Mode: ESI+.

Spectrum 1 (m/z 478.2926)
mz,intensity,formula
193.1720,8,
204.9278,6,
216.0598,5,
241.1647,5,
255.1672,6,
263.2344,6,
263.2757,2,
277.0005,4,
281.1579,6,
282.1185,7,
290.9294,8,
297.2202,11,C21H29O+
298.8826,7,
306.2843,22,
307.2777,10,
308.7525,4,
337.2708,100,
338.2752,34,
341.1993,11,
349.3078,4,
404.9233,3,
407.8181,5,
424.0769,7,
427.9641,4,
431.1351,6,
Best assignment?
Lipid: LPE 18:2 (C23H44NO7P, [M+H]+). RT 6.3 min.

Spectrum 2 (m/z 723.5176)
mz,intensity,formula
199.1819,7,
201.1278,5,C14H17O+
208.1369,7,
229.1445,5,
231.0773,6,C10H16O4P+
235.8530,5,
249.1463,5,
266.1704,5,
274.9057,5,
277.0896,6,
297.0256,5,
320.1230,5,
327.2834,5,
377.2394,5,
445.1364,8,
446.8478,5,
498.9572,5,
526.1575,6,
549.4838,14,
550.4891,11,
551.5026,100,C35H67O4+
552.5055,32,
552.6489,5,
555.3163,4,
575.2122,5,
592.2389,4,
671.3712,5,
699.9967,6,
What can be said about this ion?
Ion C38H76O10P+, likely [M+H]+ of C38H75O10P; structure open. Confidence 0.91. RT 6.7 min.

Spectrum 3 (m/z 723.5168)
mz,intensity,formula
200.1763,6,
225.2254,5,
238.1138,5,
255.1571,7,
259.2122,5,
296.1994,4,
298.8607,4,
299.2532,7,
327.2902,9,C20H39O3+
330.1137,7,
375.1953,7,
412.3597,5,
464.1259,4,
466.3098,4,
473.1940,6,
514.1354,5,
525.7568,4,
549.4869,23,C35H65O4+
550.4934,14,
551.5023,100,C35H67O4+
552.5104,19,
571.3170,5,
607.1981,5,
640.9306,4,
649.8459,7,
661.3634,4,
667.3600,4,
721.3660,4,
Identity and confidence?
Ion C38H76O10P+, likely [M+H]+ of C38H75O10P; structure open. Confidence 0.92. RT 7.3 min.

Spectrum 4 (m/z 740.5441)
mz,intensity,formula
182.0843,15,
184.0738,9,
195.0024,29,
199.1068,10,
208.9319,14,
279.2284,9,
295.0180,10,
327.2918,13,C23H37N+•
341.2370,9,
352.9931,10,
358.0508,11,
407.2578,10,C27H35O3+
409.1985,9,
441.0664,11,
457.1226,11,
467.2211,11,
491.0669,13,
549.4871,37,C35H65O4+
550.4897,23,
551.5001,100,
552.5017,20,
571.4548,9,C33H63O7+
603.5518,9,
616.7972,12,
677.6403,8,
678.2933,9,
697.4684,8,
704.4302,11,
What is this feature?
Level 3: PG 32:0 | C38H75O10P | [M+NH4]+. RT 7.5 min.

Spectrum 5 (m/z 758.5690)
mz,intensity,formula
184.0735,100,C5H15NO4P+
185.0713,14,
186.0761,4,
195.0042,20,C5H8O6P+
223.0580,5,
264.9542,6,
334.7814,4,
345.2276,4,
364.9683,4,
427.2044,4,
496.3416,5,C24H51NO7P+
516.9993,5,
517.1177,4,
526.8961,7,
574.4853,5,
575.4855,7,
580.9398,4,
593.2842,4,
603.4988,5,C38H67O5+
625.7452,5,
640.3980,6,
651.1296,4,
681.0194,5,
683.4973,5,C39H72O7P+ (loss of C3H9NO)
700.4861,6,
704.1440,5,
704.4229,4,
738.2645,4,
Best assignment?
PC 34:2, C42H80NO8P, [M+H]+; phosphatidylcholine by its class-specific fragments. RT 7.8 min.

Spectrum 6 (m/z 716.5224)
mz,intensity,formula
187.0711,11,
190.1678,10,
231.2103,9,C17H27+
233.1083,10,
280.2796,18,
281.1449,10,
306.1541,9,
306.2752,17,
314.2742,11,
334.1710,9,
338.2897,9,
437.2152,9,
463.2725,11,
506.3132,10,
522.4639,11,
546.3693,9,
573.4911,10,
575.5042,100,C37H67O4+
576.5000,44,C36H66NO4+
577.5138,52,
578.5216,20,
592.9880,11,
593.2922,11,
597.4284,10,C34H62O6P+
598.4074,10,
657.2913,10,
658.4548,11,C36H67O8P+•
713.5234,14,
Identity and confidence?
Level 3: PE 34:2 | C39H74NO8P | [M+H]+. Sum composition; the individual chains are not resolved. RT 8.5 min.

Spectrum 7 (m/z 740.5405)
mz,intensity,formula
184.0712,8,
195.0052,24,C5H8O6P+
239.0574,9,
242.2841,4,C16H36N+
261.2138,4,
299.2586,6,C18H35O3+
317.1804,5,
327.2903,6,C20H39O3+
337.2677,5,
382.9580,4,
396.1995,4,
397.3777,6,
406.3332,4,C25H44NO3+
493.2837,5,
505.2797,4,
549.4940,28,
550.4923,11,
551.5027,100,C35H67O4+
552.5095,22,
553.5049,8,
566.5068,5,
580.2643,6,
591.4488,3,
594.1927,4,
597.4866,8,C32H70O7P+
599.5024,7,
603.5363,8,
615.6802,5,
What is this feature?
PG 32:0, C38H75O10P, [M+NH4]+; phosphatidylglycerol (or its isomer BMP) by its class-specific fragments. RT 8.6 min.

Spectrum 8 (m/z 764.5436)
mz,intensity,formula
186.0821,6,
195.0062,7,
198.9707,5,
233.2195,7,
251.2339,5,
256.9685,5,C5H6O10P+
279.1640,5,
325.2760,11,C23H35N+•
403.0870,4,
427.2187,5,
519.2559,5,
525.2733,5,
575.5011,100,C37H67O4+
576.5138,11,C33H71NO4P+
579.5297,6,
624.2429,5,
625.1890,5,
673.3159,4,
696.9060,5,
703.9381,5,
720.4688,5,
724.4160,4,
727.5451,6,
743.4072,9,
746.2846,5,
747.4390,4,
762.4731,5,
762.6774,7,
Annotation?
Lipid: PG 34:2 (C40H75O10P, [M+NH4]+). RT 8.6 min.

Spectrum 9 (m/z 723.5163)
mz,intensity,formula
185.0934,5,C6H18O4P+
207.2135,7,
234.2233,7,
235.2404,7,
251.2360,5,C17H31O+
253.2505,6,
272.1591,5,
283.2643,5,C18H35O2+
299.2568,10,C18H35O3+
302.1968,5,
325.1746,5,
326.2744,5,
327.1996,6,
327.2929,5,
332.2042,5,
333.2881,5,
337.1299,5,
348.2912,5,
490.3793,6,
549.4847,23,C35H65O4+
550.4902,17,
551.5028,100,C35H67O4+
552.5078,54,
553.5173,18,C35H69O4+
579.5336,7,C37H71O4+
599.5035,6,
651.4514,5,
667.4534,5,C34H68O10P+ (loss of C4H8)
Identity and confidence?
Ion C38H76O10P+, likely [M+H]+ of C38H75O10P; structure open. Confidence 1.00. RT 8.6 min.

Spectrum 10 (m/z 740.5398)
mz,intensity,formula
195.0044,22,C5H8O6P+
234.0840,4,
239.0516,9,
240.1711,4,C10H27NO3P+
260.1305,5,
272.2735,5,
278.1036,5,
299.2581,6,C18H35O3+
313.1443,5,C19H21O4+
389.1974,5,
437.3518,4,
445.1946,4,
549.4869,27,C35H65O4+
550.2110,4,
550.2973,5,
550.4807,13,
551.5063,100,
552.5086,30,
553.5004,7,
572.5017,5,C37H66NO3+
597.4612,6,C35H66O5P+
599.5013,10,
603.8177,5,
677.4188,5,
707.4868,5,
737.4255,6,
737.5968,4,
738.5397,6,
What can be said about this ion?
[M+NH4]+ of PG 32:0, C38H75O10P (rule-based lipid annotation). RT 8.6 min.

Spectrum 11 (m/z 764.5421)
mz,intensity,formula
177.0851,7,
185.0746,5,
193.9640,8,
195.1541,7,
198.9774,31,
278.1646,7,
300.2854,6,
311.2717,5,C23H35+
325.2718,8,
326.2699,6,C19H36NO3+
333.1772,6,
334.1736,16,
361.8652,7,
420.2021,6,
426.1962,6,
429.2010,6,
461.2651,6,C23H42O7P+
509.3228,6,C25H50O8P+
575.5042,100,C37H67O4+
576.5019,46,
588.3400,6,
594.3718,6,
623.4893,5,C37H67O7+
624.2473,6,
630.2233,6,
650.4108,6,
745.3591,7,
761.4791,14,
Annotation?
Fragments are those of a phosphatidylglycerol (or its isomer BMP). Mass fits PG 34:2, C40H75O10P, as [M+NH4]+. Sum composition; the individual chains are not resolved. RT 8.6 min.

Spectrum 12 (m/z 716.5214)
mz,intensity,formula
187.0692,3,
195.0024,2,
208.1724,2,
221.1457,2,
227.1846,2,
239.2384,7,
240.2366,7,
245.2210,4,
263.2377,11,C18H31O+
282.2854,4,
305.1729,3,
306.2831,3,
313.2712,5,
319.2659,3,
334.1610,3,
337.2740,4,C21H37O3+
339.2967,2,
366.2032,2,
371.0828,2,
433.2454,2,
575.5011,100,C37H67O4+
576.5051,42,
577.5182,10,C37H69O4+
598.7285,2,
606.2699,2,
608.2072,2,
670.5035,3,
713.4679,3,
Annotation?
[M+H]+ of PE 34:2, C39H74NO8P (rule-based lipid annotation). Only the total of carbons and double bonds is known. RT 8.8 min.

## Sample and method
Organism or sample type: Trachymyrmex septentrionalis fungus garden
Mass spectrometer: maXis
Sample metadata: extract: dichloromethane/methanol; method: C18 reversed phase, ESI, maXis Q-TOF; material: fungus garden
Data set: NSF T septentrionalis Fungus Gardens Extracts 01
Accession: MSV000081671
